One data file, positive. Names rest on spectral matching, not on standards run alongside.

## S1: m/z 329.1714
[170.081, 1000] C8H12NO3+;
[152.071, 904] C8H10NO2+;
[86.097, 249] C5H12N+;
[197.092, 113] C9H13N2O3+;
[265.155, 101] C14H21N2O3+;
[283.166, 100] C14H23N2O4+;
[171.085, 92];
[126.055, 90] C6H8NO2+;
[180.066, 88] C9H10NO3+;
[140.071, 85] C7H10NO2+;
[153.074, 84];
[152.107, 74] C9H14NO+;
[154.086, 60] C8H12NO2+;
[311.161, 58] C15H23N2O5+;
[142.086, 55] C7H12NO2+;
[124.076, 51] C7H10NO+;
[132.102, 49] C6H14NO2+;
[329.171, 45] C15H25N2O6+ (precursor);
[247.133, 43];
[128.071, 31];
[82.065, 29];
[293.150, 29];
[138.055, 29];
[110.060, 27];
[116.071, 27];
[98.060, 25]
-> Likely formula C15H24N2O6 ([M+H]+, ion C15H25N2O6+). Confidence 0.88. Retention 2.6 min.

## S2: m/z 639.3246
[116.071, 1000] C5H10NO2+;
[263.139, 697] C14H19N2O3+;
[120.081, 671] C8H10N+;
[295.166, 479] C15H23N2O4+;
[265.155, 405] C14H21N2O3+;
[251.139, 329] C13H19N2O3+;
[86.097, 298] C5H12N+;
[323.161, 239] C16H23N2O5+;
[313.176, 238] C15H25N2O5+;
[221.129, 217] C12H17N2O2+;
[279.134, 211] C14H19N2O4+;
[187.144, 200] C9H19N2O2+;
[293.150, 193] C15H21N2O4+;
[218.103, 191] C9H16NO5+;
[200.092, 190] C9H14NO4+;
[331.187, 147] C15H27N2O6+;
[269.150, 130] C13H21N2O4+;
[70.066, 118] C4H8N+;
[169.134, 113] C9H17N2O+;
[264.143, 101];
[341.171, 92] C16H25N2O6+;
[297.145, 92] C14H21N2O5+;
[215.139, 80] C10H19N2O3+;
[261.124, 78] C14H17N2O3+;
[296.169, 76];
[249.124, 72] C13H17N2O3+;
[211.144, 68] C11H19N2O2+;
[182.081, 67] C9H12NO3+;
[138.055, 67] C7H8NO2+;
[140.071, 65] C7H10NO2+;
[166.050, 63] C8H8NO3+;
[152.071, 61] C8H10NO2+;
[266.159, 59];
[74.060, 56] C3H8NO+;
[121.084, 54];
[359.182, 47] C16H27N2O7+
-> Likely formula C30H46N4O11 ([M+H]+, ion C30H47N4O11+). Confidence 0.96. Retention 2.6 min.
Ranked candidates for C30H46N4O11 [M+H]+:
- CC(C)CC(NC(=O)C(NCC(=O)C(O)C(O)C(O)CO)C(C)O)C(=O)NC(Cc1ccccc1)C(=O)N1CCCC1C(=O)O (in silico): 0.18
- something else: 0.82

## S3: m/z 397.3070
[72.081, 1000] C4H10N+;
[89.108, 585] C4H13N2+;
[159.092, 577] C10H11N2+;
[301.155, 419];
[397.307, 290] C22H41N2O4+ (precursor);
[379.296, 257] C22H39N2O3+;
[144.081, 211] C10H10N+;
[86.097, 211] C5H12N+;
[316.166, 181];
[157.077, 136] C10H9N2+;
[130.065, 130] C9H8N+;
[318.182, 114];
[70.066, 114] C4H8N+;
[132.081, 113] C9H10N+;
[81.070, 112] C6H9+;
[361.286, 105] C22H37N2O2+;
[200.107, 103] C13H14NO+;
[116.071, 83] C5H10NO2+;
[95.086, 80] C7H11+;
[93.070, 79] C7H9+;
[170.060, 75] C11H8NO+;
[107.086, 70] C8H11+;
[98.060, 67] C5H8NO+;
[84.081, 65] C5H10N+;
[133.101, 65] C10H13+;
[344.259, 64] C22H34NO2+;
[302.158, 63];
[227.180, 60];
[171.117, 60] C13H15+;
[67.055, 60] C5H7+;
[105.070, 58] C8H9+;
[91.054, 56] C7H7+;
[362.270, 56] C22H36NO3+;
[173.133, 56] C13H17+;
[115.087, 54] C5H11N2O+;
[135.117, 51] C10H15+
-> Likely formula C22H40N2O4 ([M+H]+, ion C22H41N2O4+). Confidence 0.75. Retention 2.6 min.

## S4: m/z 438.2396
[204.102, 1000] C12H14NO2+;
[147.044, 955] C9H7O2+;
[292.202, 565] C16H26N3O2+;
[72.081, 409] C4H10N+;
[438.239, 247] C25H32N3O4+ (precursor);
[275.176, 181] C16H23N2O2+;
[205.106, 123];
[221.129, 120] C12H17N2O2+;
[293.206, 110];
[201.055, 100];
[148.048, 98];
[274.192, 94] C16H24N3O+;
[203.118, 93] C12H15N2O+;
[323.092, 77];
[256.061, 67];
[218.118, 54];
[422.160, 45];
[249.113, 42];
[119.049, 35] C8H7O+;
[276.179, 29];
[120.081, 25];
[86.097, 25];
[222.132, 23];
[112.112, 23];
[132.066, 22]
-> C25H31N3O4, [M+H]+: Dicoumaroyl Spermidine or an isomer (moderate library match). O=C(C=Cc1ccc(O)cc1)NCCCCNCCCNC(=O)C=Cc1ccc(O)cc1. Retention 2.7 min.

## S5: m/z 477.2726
[187.144, 1000] C9H19N2O2+;
[116.071, 764] C5H10NO2+;
[120.081, 681] C8H10N+;
[263.139, 654] C14H19N2O3+;
[215.139, 474] C10H19N2O3+;
[236.129, 370] C13H18NO3+;
[72.081, 354] C4H10N+;
[250.144, 308] C14H20NO3+;
[253.155, 256] C13H21N2O3+;
[267.171, 213] C14H23N2O3+;
[431.218, 204] C23H31N2O6+;
[137.060, 133] C8H9O2+;
[432.222, 112];
[264.143, 98];
[237.132, 93];
[101.071, 83] C4H9N2O+;
[188.148, 81];
[251.148, 79];
[86.097, 79] C5H12N+;
[70.066, 73] C4H8N+;
[123.044, 71] C7H7O2+;
[165.055, 63] C9H9O3+;
[362.208, 61] C19H28N3O4+;
[254.159, 59];
[268.174, 54];
[121.084, 49];
[216.143, 48];
[179.071, 40];
[117.074, 38];
[317.187, 35];
[143.118, 34];
[74.060, 34];
[142.123, 29];
[433.225, 26];
[73.084, 22]
-> Likely formula C24H36N4O6 ([M+H]+, ion C24H37N4O6+). Class: Polypeptides. Confidence 0.97. Retention 2.7 min.
Ranked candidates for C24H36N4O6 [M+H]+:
- CCC(C)C(NC(=O)C(N)C(C)O)C(=O)NC(Cc1ccccc1)C(=O)N1CCCC1C(=O)O (in silico): 0.13
- CC(C)CC(NC(=O)C(N)C(C)O)C(=O)NC(Cc1ccccc1)C(=O)N1CCCC1C(=O)O (in silico): 0.03
- something else: 0.84

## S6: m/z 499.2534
[499.254, 1000] C24H36N4NaO6+ (precursor);
[358.174, 529] C17H25N3NaO4+;
[188.068, 376] C9H11NNaO2+;
[455.228, 339] C22H32N4NaO5+;
[211.106, 301] C8H16N2NaO3+;
[402.200, 278] C19H29N3NaO5+;
[70.066, 265] C4H8N+;
[177.055, 216] C10H9O3+;
[312.169, 169] C16H23N3NaO2+;
[120.081, 168] C8H10N+;
[86.097, 165] C5H12N+;
[234.113, 137] C13H16NO3+;
[84.081, 120] C5H10N+;
[255.132, 110] C10H20N2NaO4+;
[72.081, 98] C4H10N+;
[245.150, 89] C11H21N2O4+;
[144.081, 81] C10H10N+;
[116.071, 73] C5H10NO2+;
[138.053, 70] C5H9NNaO2+;
[456.229, 68];
[110.072, 66] C5H8N3+;
[143.118, 66] C7H15N2O+;
[209.126, 62] C9H18N2NaO2+;
[359.178, 62];
[112.087, 59] C5H10N3+;
[96.042, 58] C3H7NNaO+;
[273.146, 57];
[145.102, 55] C11H13+;
[132.066, 55] C5H10NO3+;
[356.194, 55] C18H27N3NaO3+;
[403.204, 54];
[69.070, 53] C5H9+;
[81.070, 51] C6H9+;
[95.086, 50] C7H11+;
[115.087, 49] C5H11N2O+;
[149.060, 49] C9H9O2+
-> Likely formula C24H36N4O6 ([M+Na]+, ion C24H36N4NaO6+). Confidence 0.98. Retention 2.7 min.
Ranked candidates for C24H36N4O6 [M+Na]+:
- CCC(C)C(NC(=O)C(N)C(C)O)C(=O)NC(Cc1ccccc1)C(=O)N1CCCC1C(=O)O (in silico): 0.09
- CC(C)CC(NC(=O)C(N)C(C)O)C(=O)NC(Cc1ccccc1)C(=O)N1CCCC1C(=O)O (in silico): 0.05
- something else: 0.86

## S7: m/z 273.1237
[273.124, 1000] C15H17N2O3+ (precursor);
[84.081, 833] C5H10N+;
[162.055, 293] C9H8NO2+;
[85.084, 48];
[148.076, 48] C9H10NO+;
[95.086, 37] C7H11+;
[81.070, 37] C6H9+;
[109.101, 34] C8H13+;
[114.091, 32];
[131.086, 31];
[93.070, 31];
[239.129, 31];
[86.097, 30];
[133.101, 30];
[72.081, 28];
[111.081, 26];
[107.086, 25];
[137.096, 24];
[119.086, 24];
[79.054, 23];
[97.065, 23];
[109.065, 23];
[193.122, 23];
[67.055, 23];
[121.102, 22];
[113.060, 22];
[70.065, 22];
[132.102, 22];
[147.117, 22];
[71.050, 21];
[135.117, 21];
[101.060, 21];
[105.070, 20];
[83.086, 20];
[69.070, 19];
[159.117, 19]
-> Likely formula C15H16N2O3 ([M+H]+, ion C15H17N2O3+). Confidence 0.94. Retention 2.7 min.

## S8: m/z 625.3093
[116.071, 1000] C5H10NO2+;
[263.139, 834] C14H19N2O3+;
[120.081, 656] C8H10N+;
[222.098, 499] C8H16NO6+;
[281.150, 451] C14H21N2O4+;
[251.139, 400] C13H19N2O3+;
[70.065, 257] C4H8N+;
[86.097, 251] C5H12N+;
[299.161, 214] C14H23N2O5+;
[204.087, 214] C8H14NO5+;
[309.145, 186] C15H21N2O5+;
[279.134, 164] C14H19N2O4+;
[317.171, 142] C14H25N2O6+;
[335.182, 125] C14H27N2O7+;
[187.144, 124] C9H19N2O2+;
[155.118, 111] C8H15N2O+;
[186.077, 95] C8H12NO4+;
[173.129, 91] C8H17N2O2+;
[91.891, 88];
[69.070, 78] C5H9+;
[264.143, 73];
[363.178, 69];
[180.102, 65] C10H14NO2+;
[84.081, 65] C5H10N+;
[117.074, 63];
[327.155, 62] C15H23N2O6+;
[168.066, 60] C8H10NO3+;
[300.164, 58];
[176.092, 57] C7H14NO4+;
[72.081, 57] C4H10N+;
[212.128, 57] C11H18NO3+;
[74.060, 54] C3H8NO+;
[558.021, 50];
[249.211, 49];
[155.862, 48];
[181.049, 47]
-> Likely formula C29H44N4O11 ([M+H]+, ion C29H45N4O11+). Confidence 0.93. Retention 2.7 min.
Ranked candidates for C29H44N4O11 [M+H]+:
- CCC(C)C(NC(=O)C(CO)NCC(=O)C(O)C(O)C(O)CO)C(=O)NC(Cc1ccccc1)C(=O)N1CCCC1C(=O)O (in silico): 0.07
- CC(C)CC(NC(=O)C(CO)NCC(=O)C(O)C(O)C(O)CO)C(=O)NC(Cc1ccccc1)C(=O)N1CCCC1C(=O)O (in silico): 0.05
- something else: 0.88

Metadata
Source: Mus musculus
Mass spectrometer: Q Exactive
This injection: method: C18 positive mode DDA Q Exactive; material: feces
Study: Maternal Infant Mouse Antibiotics
Repository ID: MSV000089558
